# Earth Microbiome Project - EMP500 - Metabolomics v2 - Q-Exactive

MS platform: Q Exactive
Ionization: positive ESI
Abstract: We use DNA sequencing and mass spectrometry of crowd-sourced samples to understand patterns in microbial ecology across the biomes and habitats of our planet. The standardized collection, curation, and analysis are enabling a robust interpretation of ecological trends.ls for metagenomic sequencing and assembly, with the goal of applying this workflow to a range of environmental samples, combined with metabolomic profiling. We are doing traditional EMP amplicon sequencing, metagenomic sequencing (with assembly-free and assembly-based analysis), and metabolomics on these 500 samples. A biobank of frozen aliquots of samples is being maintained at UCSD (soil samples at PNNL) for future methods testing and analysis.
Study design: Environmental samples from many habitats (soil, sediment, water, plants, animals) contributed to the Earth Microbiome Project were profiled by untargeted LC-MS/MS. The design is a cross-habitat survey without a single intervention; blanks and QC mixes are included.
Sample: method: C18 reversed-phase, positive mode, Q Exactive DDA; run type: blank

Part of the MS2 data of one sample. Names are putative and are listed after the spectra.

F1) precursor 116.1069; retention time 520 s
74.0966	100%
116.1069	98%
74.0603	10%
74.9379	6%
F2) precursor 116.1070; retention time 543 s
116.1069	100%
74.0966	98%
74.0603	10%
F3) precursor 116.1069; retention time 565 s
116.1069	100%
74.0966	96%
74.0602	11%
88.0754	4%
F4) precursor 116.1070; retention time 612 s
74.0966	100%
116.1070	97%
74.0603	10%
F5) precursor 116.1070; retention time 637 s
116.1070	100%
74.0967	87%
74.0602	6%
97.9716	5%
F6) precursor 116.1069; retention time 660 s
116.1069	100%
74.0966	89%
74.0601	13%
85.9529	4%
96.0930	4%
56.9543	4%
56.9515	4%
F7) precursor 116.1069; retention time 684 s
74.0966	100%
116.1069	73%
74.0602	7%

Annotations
F1 (116.1069): Ion formula C6H14NO+; adduct and structure open.
Annotated peaks: m/z 116.1069 C6H14NO+ (precursor) | m/z 74.0966 C4H12N+ (loss of C2H2O) | m/z 74.0603 C3H8NO+ (loss of C3H6)
F2 (116.1070): Ion formula C6H14NO+; adduct and structure open.
Annotated peaks: m/z 116.1069 C6H14NO+ (precursor) | m/z 74.0966 C4H12N+ (loss of C2H2O) | m/z 74.0603 C3H8NO+ (loss of C3H6)
F3 (116.1069): Ion formula C6H14NO+; adduct and structure open.
Annotated peaks: m/z 116.1069 C6H14NO+ (precursor) | m/z 88.0754 C4H10NO+ (loss of C2H4) | m/z 74.0966 C4H12N+ (loss of C2H2O) | m/z 74.0602 C3H8NO+ (loss of C3H6)
F4 (116.1070): Ion formula C6H14NO+; adduct and structure open.
Annotated peaks: m/z 116.1070 C6H14NO+ (precursor) | m/z 74.0966 C4H12N+ (loss of C2H2O) | m/z 74.0603 C3H8NO+ (loss of C3H6)
F5 (116.1070): Ion formula C6H14NO+; adduct and structure open. Likely class: Carboxylic acids and derivatives.
Annotated peaks: m/z 116.1070 C6H14NO+ (precursor) | m/z 74.0967 C4H12N+ (loss of C2H2O) | m/z 74.0602 C3H8NO+ (loss of C3H6)
F6 (116.1069): Ion formula C6H14NO+; adduct and structure open.
Annotated peaks: m/z 116.1069 C6H14NO+ (precursor) | m/z 74.0966 C4H12N+ (loss of C2H2O) | m/z 74.0601 C3H8NO+ (loss of C3H6)
F7 (116.1069): Ion formula C6H14NO+; adduct and structure open.
Annotated peaks: m/z 116.1069 C6H14NO+ (precursor) | m/z 74.0966 C4H12N+ (loss of C2H2O) | m/z 74.0602 C3H8NO+ (loss of C3H6)
